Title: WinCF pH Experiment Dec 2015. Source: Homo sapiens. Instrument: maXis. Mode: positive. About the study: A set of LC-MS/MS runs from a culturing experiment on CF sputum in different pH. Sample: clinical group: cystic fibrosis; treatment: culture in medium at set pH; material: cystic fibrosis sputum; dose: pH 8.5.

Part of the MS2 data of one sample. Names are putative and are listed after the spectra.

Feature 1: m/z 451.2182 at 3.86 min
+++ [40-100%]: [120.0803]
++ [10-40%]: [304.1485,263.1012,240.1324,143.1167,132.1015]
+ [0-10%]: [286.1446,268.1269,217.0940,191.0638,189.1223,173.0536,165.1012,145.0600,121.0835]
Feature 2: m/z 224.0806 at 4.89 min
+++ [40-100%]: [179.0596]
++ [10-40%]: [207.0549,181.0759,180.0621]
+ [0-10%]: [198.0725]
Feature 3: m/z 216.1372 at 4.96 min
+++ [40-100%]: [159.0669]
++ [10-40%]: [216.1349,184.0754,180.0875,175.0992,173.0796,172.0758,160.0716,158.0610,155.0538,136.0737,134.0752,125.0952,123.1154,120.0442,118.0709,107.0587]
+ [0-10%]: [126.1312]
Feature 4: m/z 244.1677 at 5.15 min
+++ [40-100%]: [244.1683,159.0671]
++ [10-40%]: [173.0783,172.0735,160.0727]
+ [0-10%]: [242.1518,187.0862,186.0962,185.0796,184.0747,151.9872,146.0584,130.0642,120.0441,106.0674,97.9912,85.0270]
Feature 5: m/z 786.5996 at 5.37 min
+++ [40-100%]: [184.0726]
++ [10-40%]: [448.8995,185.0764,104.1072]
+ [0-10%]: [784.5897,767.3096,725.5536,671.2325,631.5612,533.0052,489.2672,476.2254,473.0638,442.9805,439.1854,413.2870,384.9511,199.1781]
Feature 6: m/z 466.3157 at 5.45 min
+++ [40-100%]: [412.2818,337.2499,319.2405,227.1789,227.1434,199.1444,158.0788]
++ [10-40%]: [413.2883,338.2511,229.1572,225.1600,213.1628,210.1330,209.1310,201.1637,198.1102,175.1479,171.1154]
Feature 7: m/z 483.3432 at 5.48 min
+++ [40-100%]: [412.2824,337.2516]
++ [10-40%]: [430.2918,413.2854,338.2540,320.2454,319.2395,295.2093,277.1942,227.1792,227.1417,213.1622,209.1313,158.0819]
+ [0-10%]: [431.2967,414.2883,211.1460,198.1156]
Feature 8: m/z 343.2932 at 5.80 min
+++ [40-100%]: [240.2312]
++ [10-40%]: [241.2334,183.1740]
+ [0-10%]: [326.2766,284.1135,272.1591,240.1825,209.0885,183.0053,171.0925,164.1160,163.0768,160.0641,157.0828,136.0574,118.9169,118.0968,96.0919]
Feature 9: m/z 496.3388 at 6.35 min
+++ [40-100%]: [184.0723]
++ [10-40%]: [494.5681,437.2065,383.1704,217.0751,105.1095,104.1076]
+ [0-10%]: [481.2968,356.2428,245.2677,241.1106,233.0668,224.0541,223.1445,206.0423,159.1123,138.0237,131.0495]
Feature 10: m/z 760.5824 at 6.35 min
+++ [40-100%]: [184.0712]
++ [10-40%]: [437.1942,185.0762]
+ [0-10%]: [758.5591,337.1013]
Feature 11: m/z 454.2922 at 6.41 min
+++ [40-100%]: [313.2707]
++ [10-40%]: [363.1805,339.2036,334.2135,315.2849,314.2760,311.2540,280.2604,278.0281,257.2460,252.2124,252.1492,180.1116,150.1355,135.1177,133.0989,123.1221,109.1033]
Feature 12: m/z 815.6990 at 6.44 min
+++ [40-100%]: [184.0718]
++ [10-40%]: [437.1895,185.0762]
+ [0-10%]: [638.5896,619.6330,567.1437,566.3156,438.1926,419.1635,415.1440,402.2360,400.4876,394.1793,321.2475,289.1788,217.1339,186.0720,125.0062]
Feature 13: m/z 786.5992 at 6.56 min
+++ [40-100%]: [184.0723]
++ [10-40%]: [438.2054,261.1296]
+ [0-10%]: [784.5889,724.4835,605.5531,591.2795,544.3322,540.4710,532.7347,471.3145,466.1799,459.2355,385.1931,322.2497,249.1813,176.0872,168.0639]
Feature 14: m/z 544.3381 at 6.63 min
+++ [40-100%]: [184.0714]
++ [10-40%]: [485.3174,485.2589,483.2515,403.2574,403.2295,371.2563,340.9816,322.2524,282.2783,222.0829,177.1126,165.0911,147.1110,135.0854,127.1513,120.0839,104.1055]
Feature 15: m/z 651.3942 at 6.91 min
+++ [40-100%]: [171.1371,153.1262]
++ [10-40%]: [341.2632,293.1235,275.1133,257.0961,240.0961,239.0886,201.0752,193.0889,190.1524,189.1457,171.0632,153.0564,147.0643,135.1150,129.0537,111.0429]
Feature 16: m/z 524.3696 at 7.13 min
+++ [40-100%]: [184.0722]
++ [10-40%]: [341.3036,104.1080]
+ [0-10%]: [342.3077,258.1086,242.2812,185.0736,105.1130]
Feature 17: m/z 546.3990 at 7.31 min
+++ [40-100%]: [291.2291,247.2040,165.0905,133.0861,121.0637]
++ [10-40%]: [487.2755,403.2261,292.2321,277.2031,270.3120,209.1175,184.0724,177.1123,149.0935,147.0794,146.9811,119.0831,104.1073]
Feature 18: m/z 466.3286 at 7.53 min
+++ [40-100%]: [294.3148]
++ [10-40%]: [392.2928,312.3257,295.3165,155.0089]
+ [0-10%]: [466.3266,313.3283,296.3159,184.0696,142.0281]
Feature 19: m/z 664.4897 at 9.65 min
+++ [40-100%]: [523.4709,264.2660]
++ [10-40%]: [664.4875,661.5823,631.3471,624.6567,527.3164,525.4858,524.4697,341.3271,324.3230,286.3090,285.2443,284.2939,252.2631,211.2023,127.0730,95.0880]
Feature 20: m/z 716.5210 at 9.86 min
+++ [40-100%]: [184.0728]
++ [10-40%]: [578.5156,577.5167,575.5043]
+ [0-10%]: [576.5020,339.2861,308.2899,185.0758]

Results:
1 (451.2182): Likely formula C21H30N4O7 ([M+H]+, ion C21H31N4O7+). Likely class: Polypeptides.
Fragment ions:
  120.0803 C8H10N+
  132.1015 C6H14NO2+
  143.1167 C7H15N2O+
  145.0600 C5H9N2O3+
  165.1012 C9H13N2O+
  189.1223 C8H17N2O3+
  240.1324 C11H18N3O3+
  263.1012 C13H15N2O4+
  268.1269 C12H18N3O4+
  304.1485 C12H22N3O6+
2 (224.0806): C13H9N3O, [M+H]+: phenazine-1-carboxamide or an isomer (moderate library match). NC(=O)c1cccc2nc3ccccc3nc12.
Fragment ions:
  179.0596 C12H7N2+ loss of CH3NO
  207.0549 C13H7N2O+ loss of NH3
3 (216.1372): Likely formula C14H17NO ([M+H]+, ion C14H18NO+).
Fragment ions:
  120.0442 C7H6NO+ loss of C7H12
  123.1154 C9H15+ loss of C5H3NO
  125.0952 C8H13O+ loss of C6H5N
  159.0669 C10H9NO+•
  172.0758 C11H10NO+ loss of C3H8
  175.0992 C11H13NO+•
  216.1349 precursor
Chance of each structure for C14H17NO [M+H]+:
  Pseudane V, CCCCCc1cc(=O)c2ccccc2[nH]1: 32%
  2-isopentylquinoline-4-one, CC(C)CCc1cc(=O)c2ccccc2[nH]1: 8%
  none of these: 60%
4 (244.1677): Likely formula C16H21NO ([M+H]+, ion C16H22NO+).
Fragment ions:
  120.0441 C7H6NO+
  130.0642 C9H8N+
  146.0584 C9H8NO+ loss of C7H14
  159.0671 C10H9NO+•
  244.1683 precursor
5 (786.5996): Fragments are those of a phosphatidylcholine. Mass fits PC 36:2, C44H84NO8P, as [M+H]+.
Fragment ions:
  104.1072 C5H14NO+
  184.0726 C5H15NO4P+
  631.5612 C41H75O4+
6 (466.3157): Ion formula C26H44NO6+; adduct and structure open.
Fragment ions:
  171.1154 C13H15+
  175.1479 C13H19+
  201.1637 C15H21+
  209.1310 C16H17+
  210.1330 C8H20NO5+
  213.1628 C16H21+
  227.1434 C16H19O+
  227.1789 C17H23+
  229.1572 C16H21O+
  319.2405 C24H31+
  337.2499 C24H33O+
  412.2818 C26H38NO3+ loss of 3 H2O
  413.2883 C23H41O6+ loss of C3H3N
7 (483.3432): Formula C26H43NO6, ion [M+NH4]+. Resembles glycocholic acid (CC(CCC(=O)NCC(=O)O)C1CCC2C3C(O)CC4CC(O)CCC4(C)C3CC(O)C12C) but not peak for peak; possibly an isomer.
Fragment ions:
  209.1313 C16H17+
  211.1460 C16H19+
  213.1622 C16H21+
  227.1417 C16H19O+
  227.1792 C17H23+
  295.2093 C14H31O6+
  319.2395 C24H31+
  337.2516 C24H33O+
  412.2824 C26H38NO3+ loss of H9NO3
  430.2918 C26H40NO4+ loss of 2 H2O + NH3
8 (343.2932): Ion formula C19H39N2O3+; adduct and structure open.
Fragment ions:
  183.1740 C12H23O+
  240.2312 C15H30NO+
9 (496.3388): Fragments are those of a lysophosphatidylcholine. Mass fits LPC 16:0, C24H50NO7P, as [M+H]+.
Fragment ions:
  104.1076 C5H14NO+
  131.0495 C9H7O+
  184.0723 C5H15NO4P+
  206.0423 C3H13NO7P+
  223.1445 C10H24O3P+
10 (760.5824): Level 3: PC 34:1 | C42H82NO8P | [M+H]+.
Fragment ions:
  184.0712 C9H12O4+•
11 (454.2922): [M+H]+ of LPE 16:0, C21H44NO7P (rule-based lipid annotation).
Fragment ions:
  257.2460 C16H33O2+
  280.2604 C18H34NO+
  313.2707 C19H37O3+
  334.2135 C16H33NO4P+
12 (815.6990): Fragments are those of a sphingomyelin. Mass fits SM 42:1;O2, C47H95N2O6P, as [M+H]+.
Fragment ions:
  184.0718 C5H15NO4P+
  289.1788 C18H25O3+
  402.2360 C20H37NO5P+
  619.6330 C42H83O2+
13 (786.5992): Level 3: PC 36:2 | C44H84NO8P | [M+H]+.
Fragment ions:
  168.0639 C8H10NO3+
  184.0723 C5H15NO4P+
14 (544.3381): Fragments are those of a lysophosphatidylcholine. Mass fits LPC 20:4, C28H50NO7P, as [M+H]+.
Fragment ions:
  104.1055 C5H14NO+
  165.0911 C10H13O2+
  184.0714 C5H15NO4P+
  282.2783 C18H36NO+
  371.2563 C17H40O6P+
  403.2574 C21H40O5P+
15 (651.3942): Likely formula C32H58O13 ([M+H]+, ion C32H59O13+).
Fragment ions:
  111.0429 C6H7O2+
  129.0537 C6H9O3+
  147.0643 C6H11O4+
  153.1262 C10H17O+
  171.1371 C10H19O2+
  201.0752 C9H13O5+
  257.0961 C19H13O+
  275.1133 C12H19O7+
  293.1235 C12H21O8+
Chance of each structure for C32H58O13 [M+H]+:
  Rha-Rha-C10-C10, CCCCCCCC(CC(=O)O)OC(=O)CC(CCCCCCC)OC1OC(C)C(O)C(O)C1OC1OC(C)C(O)C(O)C1O: 49%
  CCCCCCCC(CC(=O)O)OC(=O)CC(CCCCCCC)OC1OC(C)C(O)C(OC2OC(C)C(O)C(O)C2O)C1O: 8%
  none of these: 43%
16 (524.3696): Level 3: LPC 18:0 | C26H54NO7P | [M+H]+.
Fragment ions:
  184.0722 C5H15NO4P+
  258.1086 C8H21NO6P+
  341.3036 C21H41O3+
17 (546.3990): Ion formula C29H56NO8+; adduct and structure open.
Fragment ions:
  121.0637 C8H9O+
  147.0794 C10H11O+
  165.0905 C10H13O2+
  184.0724 C9H12O4+•
  209.1175 C12H17O3+
  247.2040 C17H27O+
  277.2031 C17H27NO2+•
  291.2291 C19H31O2+
18 (466.3286): Likely formula C23H48NO6P ([M+H]+, ion C23H49NO6P+). Likely class: Glycerophospholipids.
Fragment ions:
  155.0089 C3H8O5P+
  294.3148 C20H40N+
  312.3257 C20H42NO+
  392.2928 C20H43NO4P+ loss of C3H6O2
  466.3266 precursor
Chance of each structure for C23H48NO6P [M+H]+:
  CCCCCCCCC=CCCCCCCCCNCCOP(=O)(O)OCC(O)CO (in silico): 9%
  none of these: 91%
19 (664.4897): Lipid: PE 30:0 (C35H70NO8P, [M+H]+).
Fragment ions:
  264.2660 C18H34N+
  284.2939 C18H38NO+
  285.2443 C20H31N+•
  286.3090 C18H40NO+
  324.3230 C21H42NO+
  523.4709 C33H63O4+
  525.4858 C33H65O4+
  664.4875 precursor
20 (716.5210): Ion formula C39H75NO8P+; adduct and structure open. Likely class: Glycerophospholipids.
Fragment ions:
  184.0728 C5H15NO4P+
  339.2861 C21H39O3+
  575.5043 C37H67O4+
  577.5167 C37H69O4+
